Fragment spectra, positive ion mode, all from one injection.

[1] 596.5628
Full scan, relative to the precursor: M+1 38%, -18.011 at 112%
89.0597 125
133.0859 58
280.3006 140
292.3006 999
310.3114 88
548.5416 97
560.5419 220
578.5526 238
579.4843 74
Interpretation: Ion C37H74NO4+, likely [M+H]+ of C37H73NO4; structure open. Observed at 502 s. CE 35.
Assigned peaks: 280.3006: C19H38N+; 292.3006: C20H38N+; 310.3114: C20H40NO+; 548.5416: C36H70NO2+ (loss of CH4O2); 560.5419: C37H70NO2+ (loss of 2 H2O); 578.5526: C37H72NO3+ (loss of H2O)

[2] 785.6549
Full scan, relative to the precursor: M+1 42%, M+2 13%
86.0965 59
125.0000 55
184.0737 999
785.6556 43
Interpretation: [M+H]+ of SM 40:2;O2, C45H89N2O6P. Observed at 502 s. CE 35.
Assigned peaks: 86.0965: C5H12N+; 125.0000: C2H6O4P+; 184.0737: C5H15NO4P+; 785.6556: C45H90N2O6P+ precursor

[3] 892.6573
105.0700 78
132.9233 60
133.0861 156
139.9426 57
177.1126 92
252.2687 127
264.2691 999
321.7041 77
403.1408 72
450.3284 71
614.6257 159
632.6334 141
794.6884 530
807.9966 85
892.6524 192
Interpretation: Ion C48H94NO11S+, likely [M+H]+ of C48H93NO11S; structure open. Likely class: Sphingolipids. Observed at 503 s. CE 35.
Assigned peaks: 105.0700: C8H9+; 252.2687: C17H34N+; 264.2691: C18H34N+; 614.6257: C42H80NO+; 632.6334: C42H82NO2+; 794.6884: C48H92NO7+ (loss of H2O4S); 892.6524: C48H94NO11S+ precursor

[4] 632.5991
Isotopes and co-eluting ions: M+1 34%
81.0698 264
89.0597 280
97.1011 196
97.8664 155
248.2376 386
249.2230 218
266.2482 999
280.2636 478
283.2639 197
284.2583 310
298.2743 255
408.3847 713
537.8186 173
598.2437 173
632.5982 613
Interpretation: Composition C41H78NO3+; not identified further. Observed at 509 s. CE 35.
Assigned peaks: 81.0698: C6H9+; 97.1011: C7H13+; 248.2376: C17H30N+; 266.2482: C17H32NO+; 280.2636: C18H34NO+; 283.2639: C18H35O2+; 284.2583: C17H34NO2+; 298.2743: C18H36NO2+; 408.3847: C26H50NO2+; 632.5982: C41H78NO3+ precursor

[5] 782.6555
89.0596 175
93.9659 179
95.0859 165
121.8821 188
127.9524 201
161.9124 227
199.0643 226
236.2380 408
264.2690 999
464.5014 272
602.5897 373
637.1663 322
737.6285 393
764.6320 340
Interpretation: Lipid: HexCer 40:2;O2 (C46H87NO8, [M+H]+). Observed at 511 s. CE 35.
Assigned peaks: 95.0859: C7H11+; 236.2380: C16H30N+; 264.2690: C18H34N+; 602.5897: C40H76NO2+; 737.6285: C45H85O7+ (loss of CH3NO)

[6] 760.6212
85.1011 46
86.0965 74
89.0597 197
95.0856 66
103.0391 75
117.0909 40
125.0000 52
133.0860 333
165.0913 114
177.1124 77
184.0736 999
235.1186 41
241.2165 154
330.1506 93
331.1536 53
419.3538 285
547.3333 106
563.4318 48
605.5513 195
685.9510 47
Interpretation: [M+H]+ of PC O-35:1, C43H86NO7P (rule-based lipid annotation). Observed at 511 s. CE 35.
Assigned peaks: 85.1011: C6H13+; 86.0965: C5H12N+; 95.0856: C7H11+; 103.0391: C4H7O3+; 117.0909: C6H13O2+; 125.0000: C2H6O4P+; 165.0913: C10H13O2+; 184.0736: C5H15NO4P+; 241.2165: C15H29O2+; 605.5513: C39H73O4+

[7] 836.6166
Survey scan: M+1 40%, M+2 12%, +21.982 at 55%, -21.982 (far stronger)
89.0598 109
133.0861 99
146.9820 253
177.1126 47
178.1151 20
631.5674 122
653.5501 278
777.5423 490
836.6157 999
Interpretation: [M+Na]+ of PC 38:2, C46H88NO8P. This ion alone may not settle the call. Observed at 514 s. CE 35.
Assigned peaks: 146.9820: C2H5NaO4P+; 631.5674: C41H75O4+; 777.5423: C43H79NaO8P+ (loss of C3H9N); 836.6157: C46H88NNaO8P+ precursor

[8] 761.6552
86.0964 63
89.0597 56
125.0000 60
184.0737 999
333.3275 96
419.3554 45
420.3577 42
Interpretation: Ion C43H90N2O6P+, likely [M+H]+ of C43H89N2O6P; structure open. Likely class: Sphingolipids. Observed at 514 s. CE 35.
Assigned peaks: 86.0964: C5H12N+; 125.0000: C2H6O4P+; 184.0737: C5H15NO4P+

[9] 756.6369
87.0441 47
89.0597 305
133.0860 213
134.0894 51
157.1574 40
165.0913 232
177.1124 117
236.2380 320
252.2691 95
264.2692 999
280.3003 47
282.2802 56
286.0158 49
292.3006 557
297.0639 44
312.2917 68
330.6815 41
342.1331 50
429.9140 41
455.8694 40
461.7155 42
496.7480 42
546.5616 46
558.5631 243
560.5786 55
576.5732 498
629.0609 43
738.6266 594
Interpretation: Ion C44H86NO8+, likely [M+H]+ of C44H85NO8; structure open. Likely class: Sphingolipids. Observed at 514 s. CE 35.
Assigned peaks: 87.0441: C4H7O2+; 165.0913: C10H13O2+; 236.2380: C16H30N+; 252.2691: C17H34N+; 264.2692: C18H34N+; 280.3003: C19H38N+; 282.2802: C18H36NO+; 292.3006: C20H38N+; 546.5616: C37H72NO+; 558.5631: C38H72NO+; 560.5786: C38H74NO+; 576.5732: C38H74NO2+; 738.6266: C44H84NO7+ (loss of H2O)

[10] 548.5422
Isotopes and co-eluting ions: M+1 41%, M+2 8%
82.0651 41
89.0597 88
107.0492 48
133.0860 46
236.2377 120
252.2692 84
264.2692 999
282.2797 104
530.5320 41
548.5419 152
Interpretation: Composition C36H70NO2+; not identified further. Likely class: Sphingolipids. Observed at 516 s. CE 35.
Assigned peaks: 82.0651: C5H8N+; 107.0492: C7H7O+; 236.2377: C16H30N+; 252.2692: C17H34N+; 264.2692: C18H34N+; 282.2797: C18H36NO+; 530.5320: C36H68NO+ (loss of H2O); 548.5419: C36H70NO2+ precursor

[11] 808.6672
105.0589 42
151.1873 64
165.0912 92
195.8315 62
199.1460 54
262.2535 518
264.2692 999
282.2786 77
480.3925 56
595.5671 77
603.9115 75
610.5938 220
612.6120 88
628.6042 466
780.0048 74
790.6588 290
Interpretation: Lipid: HexCer 42:3;O2 (C48H89NO8, [M+H]+). Only the total of carbons and double bonds is known. Observed at 517 s. CE 35.
Assigned peaks: 165.0912: C10H13O2+; 262.2535: C18H32N+; 264.2692: C18H34N+; 282.2786: C18H36NO+; 595.5671: C38H75O4+; 610.5938: C42H76NO+; 628.6042: C42H78NO2+; 790.6588: C48H88NO7+ (loss of H2O)

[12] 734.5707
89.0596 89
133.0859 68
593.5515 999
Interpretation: Composition C40H81NO8P+; not identified further. Likely class: Glycerophospholipids. Observed at 517 s. CE 35.
Assigned peaks: 593.5515: C38H73O4+

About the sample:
Source: Homo sapiens
MS platform: Obitrap ID-X Tribrid
Sample metadata: method: reversed-phase C18, positive ESI, lipidomics; material: tibial bone; clinical group: deceased body donor; decomposition stage: Skeletonised; time: 219 days post-mortem
Study: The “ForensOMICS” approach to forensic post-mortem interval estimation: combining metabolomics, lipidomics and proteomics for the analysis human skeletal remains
